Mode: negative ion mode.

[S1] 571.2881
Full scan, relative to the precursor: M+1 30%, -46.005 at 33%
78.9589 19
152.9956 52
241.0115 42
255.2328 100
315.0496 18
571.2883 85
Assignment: Level 3: LPI 16:0 | C25H49O12P | [M-H]-. The spectrum gives chain length, not branching or attachment site. Elutes at 338 s. CE 30.
Peaks: 78.9589 = O3P-; 152.9956 = C3H6O5P-; 241.0115 = C6H10O8P-; 255.2328 = C16H31O2-; 571.2883 = C25H48O12P- (precursor)

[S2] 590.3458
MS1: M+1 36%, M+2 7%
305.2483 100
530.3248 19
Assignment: [M+HCOO]- of LPC 20:3, C28H52NO7P. Confidence 0.96. Elutes at 338 s. CE 30.
Peaks: 305.2483 = C20H33O2-; 530.3248 = C27H49NO7P- (C2H4O2 lost)

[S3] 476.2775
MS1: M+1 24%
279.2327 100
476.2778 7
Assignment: Level 3: LPE 18:2 | C23H44NO7P | [M-H]-. Elutes at 339 s. CE 30.
Peaks: 279.2327 = C18H31O2-; 476.2778 = C23H43NO7P- (precursor)

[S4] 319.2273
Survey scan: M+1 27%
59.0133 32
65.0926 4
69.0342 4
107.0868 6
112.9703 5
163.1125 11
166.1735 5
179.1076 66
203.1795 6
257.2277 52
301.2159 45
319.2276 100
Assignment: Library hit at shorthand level: FA 20:4;O | C20H32O3 | [M-H]-. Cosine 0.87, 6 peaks. Elutes at 339 s. CE 30.
Peaks: 59.0133 = C2H3O2-; 163.1125 = C11H15O-; 179.1076 = C11H15O2-; 203.1795 = C15H23-; 257.2277 = C19H29- (CH2O3 lost); 319.2276 = C20H31O3- (precursor)

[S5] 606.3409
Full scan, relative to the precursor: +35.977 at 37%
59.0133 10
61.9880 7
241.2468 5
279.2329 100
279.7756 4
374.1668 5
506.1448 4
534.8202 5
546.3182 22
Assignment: [M+HCOO]- of PC 20:2, C28H52NO8P. Confidence 0.90. Elutes at 340 s. CE 30.
Peaks: 59.0133 = C2H3O2-; 279.2329 = C18H31O2-; 546.3182 = C27H49NO8P- (C2H4O2 lost)

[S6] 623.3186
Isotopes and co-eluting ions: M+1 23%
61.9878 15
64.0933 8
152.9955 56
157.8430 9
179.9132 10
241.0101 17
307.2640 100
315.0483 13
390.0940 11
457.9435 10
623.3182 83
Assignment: The ion is C29H52O12P-. Class: Glycerophospholipids. Confidence 1.00. Elutes at 345 s. CE 30.
Peaks: 152.9955 = C3H6O5P-; 307.2640 = C20H35O2-; 315.0483 = C9H16O10P-; 623.3182 = C29H52O12P- (precursor)

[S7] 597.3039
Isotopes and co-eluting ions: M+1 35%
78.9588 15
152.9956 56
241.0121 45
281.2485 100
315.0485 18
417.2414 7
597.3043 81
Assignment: [M-H]- of LPI 18:1, C27H51O12P (rule-based lipid annotation). The chain is known only by its carbons and double bonds. Elutes at 346 s. CE 30.
Peaks: 78.9588 = O3P-; 152.9956 = C3H6O5P-; 241.0121 = C6H10O8P-; 281.2485 = C18H33O2-; 315.0485 = C9H16O10P-; 417.2414 = C21H38O6P-; 597.3043 = C27H50O12P- (precursor)

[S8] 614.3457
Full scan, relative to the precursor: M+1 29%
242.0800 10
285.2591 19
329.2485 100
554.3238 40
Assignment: [M+HCOO]- of LPC 22:5, C30H52NO7P (rule-based lipid annotation). Elutes at 347 s. CE 30.
Peaks: 242.0800 = C7H17NO6P-; 285.2591 = C21H33-; 329.2485 = C22H33O2-; 554.3238 = C29H49NO7P- (C2H4O2 lost)

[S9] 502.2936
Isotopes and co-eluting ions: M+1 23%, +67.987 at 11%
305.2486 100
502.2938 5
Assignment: [M-H]- of LPE 20:3, C25H46NO7P (rule-based lipid annotation). Elutes at 350 s. CE 30.
Peaks: 305.2486 = C20H33O2-; 502.2938 = C25H45NO7P- (precursor)

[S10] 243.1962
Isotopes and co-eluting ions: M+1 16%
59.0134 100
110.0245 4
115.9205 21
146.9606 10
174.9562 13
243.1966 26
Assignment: Likely formula C14H28O3 ([M-H]-, ion C14H27O3-). Confidence 0.99. Elutes at 352 s. CE 30.
Peaks: 59.0134 = C2H3O2-; 243.1966 = C14H27O3- (precursor)
Structure candidates for C14H28O3 [M-H]-, most likely first: 41% hydroxytetradecanoate, CCCCCCCCCCCC(O)CC(=O)O; 59% something else

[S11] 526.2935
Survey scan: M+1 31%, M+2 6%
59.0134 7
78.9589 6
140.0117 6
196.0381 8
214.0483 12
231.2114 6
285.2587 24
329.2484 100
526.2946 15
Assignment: Level 3: LPE 22:5 | C27H46NO7P | [M-H]-. Elutes at 359 s. CE 30.
Peaks: 59.0134 = C2H3O2-; 78.9589 = O3P-; 140.0117 = C2H7NO4P-; 196.0381 = C5H11NO5P-; 214.0483 = C5H13NO6P-; 231.2114 = C17H27-; 285.2587 = C21H33-; 329.2484 = C22H33O2-; 526.2946 = C27H45NO7P- (precursor)

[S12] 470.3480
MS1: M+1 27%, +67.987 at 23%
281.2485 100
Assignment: The ion is C26H48NO6-. Confidence 0.97. Elutes at 359 s. CE 30.
Peaks: 281.2485 = C18H33O2-

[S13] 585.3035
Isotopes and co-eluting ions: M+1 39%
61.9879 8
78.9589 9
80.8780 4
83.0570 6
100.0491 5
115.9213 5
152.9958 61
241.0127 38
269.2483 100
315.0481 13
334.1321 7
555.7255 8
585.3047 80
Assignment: Fragments are those of a lysophosphatidylinositol. Mass fits LPI 17:0, C26H51O12P, as [M-H]-. Elutes at 360 s. CE 30.
Peaks: 78.9589 = O3P-; 152.9958 = C3H6O5P-; 269.2483 = C17H33O2-; 315.0481 = C9H16O10P-; 585.3047 = C26H50O12P- (precursor)

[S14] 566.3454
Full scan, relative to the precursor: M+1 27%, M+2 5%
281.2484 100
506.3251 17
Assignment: Likely formula C26H52NO7P ([M+HCOO]-, ion C27H53NO9P-). Confidence 0.99. Elutes at 371 s. CE 30.
Peaks: 281.2484 = C18H33O2-; 506.3251 = C25H49NO7P- (C2H4O2 lost)

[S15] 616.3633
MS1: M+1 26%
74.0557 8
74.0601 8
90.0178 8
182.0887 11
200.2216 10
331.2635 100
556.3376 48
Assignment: Fragments are those of a lysophosphatidylcholine. Mass fits LPC 22:4, C30H54NO7P, as [M+HCOO]-. Elutes at 373 s. CE 30.
Peaks: 74.0601 = C3H8NO-; 331.2635 = C22H35O2-

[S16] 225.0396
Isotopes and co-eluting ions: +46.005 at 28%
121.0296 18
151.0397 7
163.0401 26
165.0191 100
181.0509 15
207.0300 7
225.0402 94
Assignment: The ion is C10H9O6-. Confidence 1.00. Elutes at 374 s. CE 30.
Peaks: 121.0296 = C7H5O2-; 151.0397 = C8H7O3- (C2H2O3 lost); 163.0401 = C9H7O3- (CH2O3 lost); 165.0191 = C8H5O4- (C2H4O2 lost); 181.0509 = C9H9O4- (CO2 lost); 207.0300 = C10H7O5- (H2O lost); 225.0402 = C10H9O6- (precursor)

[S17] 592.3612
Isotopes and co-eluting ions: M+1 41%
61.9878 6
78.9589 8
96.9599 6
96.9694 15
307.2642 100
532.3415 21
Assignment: [M+HCOO]- of LPC 20:2, C28H54NO7P (rule-based lipid annotation). The chain is known only by its carbons and double bonds. Elutes at 378 s. CE 30.
Peaks: 78.9589 = O3P-; 96.9694 = H2O4P-; 307.2642 = C20H35O2-; 532.3415 = C27H51NO7P- (C2H4O2 lost)

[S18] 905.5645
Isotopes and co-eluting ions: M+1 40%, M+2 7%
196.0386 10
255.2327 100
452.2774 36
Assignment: The ion is C42H87N2O14P2-. Confidence 0.95. Elutes at 382 s. CE 30.
Peaks: 196.0386 = C5H11NO5P-; 255.2327 = C16H31O2-; 452.2774 = C21H43NO7P-

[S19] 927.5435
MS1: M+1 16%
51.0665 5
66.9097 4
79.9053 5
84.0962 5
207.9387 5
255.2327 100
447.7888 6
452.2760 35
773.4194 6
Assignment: The ion is C42H86N2NaO14P2-. Another ion of the same compound would help confirm this. Confidence 0.93. Elutes at 382 s. CE 30.
Peaks: 255.2327 = C16H31O2-; 452.2760 = C19H44NNaO7P-

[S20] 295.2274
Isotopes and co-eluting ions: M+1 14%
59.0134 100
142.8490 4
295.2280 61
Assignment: The ion is C18H31O3-. Confidence 0.98. Elutes at 385 s. CE 30.
Peaks: 59.0134 = C2H3O2-; 295.2280 = C18H31O3- (precursor)

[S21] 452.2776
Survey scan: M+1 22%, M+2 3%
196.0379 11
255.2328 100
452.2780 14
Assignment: Level 3: LPE 16:0 | C21H44NO7P | [M-H]-. Branching and the place of the chain on the backbone are not determined. Elutes at 389 s. CE 30.
Peaks: 196.0379 = C5H11NO5P-; 255.2328 = C16H31O2-; 452.2780 = C21H43NO7P- (precursor)

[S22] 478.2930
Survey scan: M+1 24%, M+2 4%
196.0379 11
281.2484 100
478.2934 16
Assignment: lysophosphatidylethanolamine; LPE 18:1; C23H46NO7P; [M-H]-. Elutes at 396 s. CE 30.
Peaks: 196.0379 = C5H11NO5P-; 281.2484 = C18H33O2-; 478.2934 = C23H45NO7P- (precursor)

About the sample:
Mass spectrometer: Thermo Q Exactive Orbitrap
Run type: pooled QC
Method: negative mode
Run details: treatment: Control Diet; chromatography: Reversed phase; Imtakt Cadenza CD-C18 (150 x 2.1mm, 3um); genotype: CHCHD10 S55L Het
Study: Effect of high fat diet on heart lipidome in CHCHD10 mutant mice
